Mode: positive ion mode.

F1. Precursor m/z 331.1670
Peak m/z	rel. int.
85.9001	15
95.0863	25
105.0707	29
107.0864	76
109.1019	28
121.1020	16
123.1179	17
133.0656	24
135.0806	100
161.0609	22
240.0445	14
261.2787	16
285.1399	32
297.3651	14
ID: Ion formula C18H28KO3+; adduct and structure open. Another ion of the same compound would help confirm this. Estimated probability 0.97. Elutes at 10.5 min.
Fragment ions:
- 95.0863: C7H11+
- 105.0707: C8H9+
- 107.0864: C8H11+
- 109.1019: C8H13+
- 121.1020: C9H13+
- 123.1179: C9H15+
- 133.0656: C9H9O+
- 135.0806: C9H11O+
- 161.0609: C10H9O2+

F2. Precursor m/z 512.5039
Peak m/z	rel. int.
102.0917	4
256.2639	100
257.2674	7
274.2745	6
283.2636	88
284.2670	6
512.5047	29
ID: Ion formula C32H66NO3+; adduct and structure open. Class: Fatty Acyls. Estimated probability 0.94. Elutes at 11.2 min.
Fragment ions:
- 102.0917: C5H12NO+
- 256.2639: C16H34NO+
- 274.2745: C16H36NO2+
- 283.2636: C18H35O2+
- 512.5047: C32H66NO3+ (precursor)

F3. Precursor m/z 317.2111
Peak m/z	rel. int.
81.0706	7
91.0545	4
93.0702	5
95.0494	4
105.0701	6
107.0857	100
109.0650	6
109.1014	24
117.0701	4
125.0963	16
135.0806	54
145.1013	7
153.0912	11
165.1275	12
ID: Likely formula C20H28O3 ([M+H]+, ion C20H29O3+). Estimated probability 0.75. Elutes at 10.7 min.
Fragment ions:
- 81.0706: C6H9+
- 93.0702: C7H9+
- 95.0494: C6H7O+
- 105.0701: C8H9+
- 107.0857: C8H11+
- 109.0650: C7H9O+
- 109.1014: C8H13+
- 117.0701: C9H9+
- 125.0963: C8H13O+
- 135.0806: C9H11O+
- 145.1013: C11H13+
- 153.0912: C9H13O2+
- 165.1275: C11H17O+

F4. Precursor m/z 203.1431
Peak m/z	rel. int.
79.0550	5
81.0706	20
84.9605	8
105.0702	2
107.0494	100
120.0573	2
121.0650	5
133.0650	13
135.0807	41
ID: Ion formula C14H19O+; adduct and structure open. Estimated probability 1.00. Elutes at 11.1 min.
Fragment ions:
- 79.0550: C6H7+
- 81.0706: C6H9+
- 107.0494: C7H7O+
- 121.0650: C8H9O+
- 133.0650: C9H9O+
- 135.0807: C9H11O+

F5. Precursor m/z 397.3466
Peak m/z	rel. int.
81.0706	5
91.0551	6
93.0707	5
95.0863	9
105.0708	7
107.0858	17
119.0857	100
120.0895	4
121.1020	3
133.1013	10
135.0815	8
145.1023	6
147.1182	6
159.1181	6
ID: Ion formula C28H45O+; adduct and structure open. Estimated probability 1.00. Elutes at 10.5 min.
Fragment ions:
- 81.0706: C6H9+
- 91.0551: C7H7+
- 93.0707: C7H9+
- 95.0863: C7H11+
- 105.0708: C8H9+
- 107.0858: C8H11+
- 119.0857: C9H11+
- 133.1013: C10H13+
- 135.0815: C9H11O+
- 145.1023: C11H13+
- 159.1181: C12H15+

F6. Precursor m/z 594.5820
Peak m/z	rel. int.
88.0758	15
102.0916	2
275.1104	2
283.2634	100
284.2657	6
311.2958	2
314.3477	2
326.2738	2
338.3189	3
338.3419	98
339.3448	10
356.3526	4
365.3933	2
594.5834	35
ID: Ion formula C38H76NO3+; adduct and structure open. Estimated probability 0.98. Elutes at 10.5 min.
Fragment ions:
- 88.0758: C4H10NO+
- 283.2634: C18H35O2+
- 338.3419: C22H44NO+
- 356.3526: C22H46NO2+
- 594.5834: C38H76NO3+ (precursor)

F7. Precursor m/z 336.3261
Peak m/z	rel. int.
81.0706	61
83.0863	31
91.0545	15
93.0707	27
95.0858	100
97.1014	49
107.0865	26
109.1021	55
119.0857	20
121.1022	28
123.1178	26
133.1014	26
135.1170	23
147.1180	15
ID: Likely formula C22H41NO ([M+H]+, ion C22H42NO+). Estimated probability 0.94. Elutes at 11.1 min.
Fragment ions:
- 81.0706: C6H9+
- 83.0863: C6H11+
- 91.0545: C7H7+
- 93.0707: C7H9+
- 95.0858: C7H11+
- 97.1014: C7H13+
- 107.0865: C8H11+
- 109.1021: C8H13+
- 119.0857: C9H11+
- 121.1022: C9H13+
- 123.1178: C9H15+
- 133.1014: C10H13+
- 135.1170: C10H15+
- 147.1180: C11H15+

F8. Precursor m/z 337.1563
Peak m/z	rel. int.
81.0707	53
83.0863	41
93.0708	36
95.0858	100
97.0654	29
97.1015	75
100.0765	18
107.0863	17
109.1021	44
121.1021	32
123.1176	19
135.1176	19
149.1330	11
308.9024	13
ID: Ion formula C20H26KO2+; adduct and structure open. Another ion of the same compound would help confirm this. Estimated probability 0.92. Elutes at 10.8 min.
Fragment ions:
- 81.0707: C6H9+
- 83.0863: C6H11+
- 93.0708: C7H9+
- 95.0858: C7H11+
- 97.0654: C6H9O+
- 97.1015: C7H13+
- 107.0863: C8H11+
- 109.1021: C8H13+
- 121.1021: C9H13+
- 123.1176: C9H15+
- 135.1176: C10H15+
- 149.1330: C11H17+

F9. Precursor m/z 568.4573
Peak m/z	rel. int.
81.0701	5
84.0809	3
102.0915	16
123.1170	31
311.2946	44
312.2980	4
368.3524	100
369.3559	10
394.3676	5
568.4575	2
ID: Ion formula C33H62NO6+; adduct and structure open. Class: Fatty Acyls. Estimated probability 0.99. Elutes at 10.8 min.
Fragment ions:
- 81.0701: C6H9+
- 102.0915: C5H12NO+
- 123.1170: C9H15+
- 311.2946: C20H39O2+
- 368.3524: C23H46NO2+
- 568.4575: C33H62NO6+ (precursor)

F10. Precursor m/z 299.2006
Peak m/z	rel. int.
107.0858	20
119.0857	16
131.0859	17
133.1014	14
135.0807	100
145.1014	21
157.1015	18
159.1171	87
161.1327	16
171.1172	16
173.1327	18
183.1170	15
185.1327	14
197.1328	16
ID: Ion formula C20H27O2+; adduct and structure open. Estimated probability 1.00. Elutes at 10.6 min.
Fragment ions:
- 107.0858: C8H11+
- 119.0857: C9H11+
- 131.0859: C10H11+
- 133.1014: C10H13+
- 135.0807: C9H11O+
- 145.1014: C11H13+
- 157.1015: C12H13+
- 159.1171: C12H15+
- 161.1327: C12H17+
- 171.1172: C13H15+
- 173.1327: C13H17+
- 183.1170: C14H15+
- 185.1327: C14H17+
- 197.1328: C15H17+

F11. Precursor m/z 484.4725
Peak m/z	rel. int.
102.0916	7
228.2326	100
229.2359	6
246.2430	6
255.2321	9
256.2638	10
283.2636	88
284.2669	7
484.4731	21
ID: Best ion formula, uncertain: C30H62NO3+. Class: Fatty Acyls. Estimated probability 0.84. Elutes at 10.8 min.
Fragment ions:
- 102.0916: C5H12NO+
- 228.2326: C14H30NO+
- 246.2430: C14H32NO2+
- 255.2321: C16H31O2+
- 256.2638: C16H34NO+
- 283.2636: C18H35O2+
- 484.4731: C30H62NO3+ (precursor)
Structure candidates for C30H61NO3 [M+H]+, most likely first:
- CCCCCCCCCCCCCCCC(=O)OCCN(CCO)CCCCCCCCCC (in silico) 0.10
- not listed 0.90

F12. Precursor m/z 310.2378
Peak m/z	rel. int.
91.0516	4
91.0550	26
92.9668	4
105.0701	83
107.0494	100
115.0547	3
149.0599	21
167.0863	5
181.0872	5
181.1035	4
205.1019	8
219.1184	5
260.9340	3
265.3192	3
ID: Ion formula C18H32NO3+; adduct and structure open. Estimated probability 0.99. Elutes at 10.5 min.
Fragment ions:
- 91.0550: C7H7+
- 105.0701: C8H9+
- 107.0494: C7H7O+
- 149.0599: C9H9O2+
- 167.0863: C13H11+
- 181.0872: C10H13O3+

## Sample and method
Acquired on: Thermo Fusion
Run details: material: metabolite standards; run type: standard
Data set: THSTI Mass Spectral Library for Metabolomics
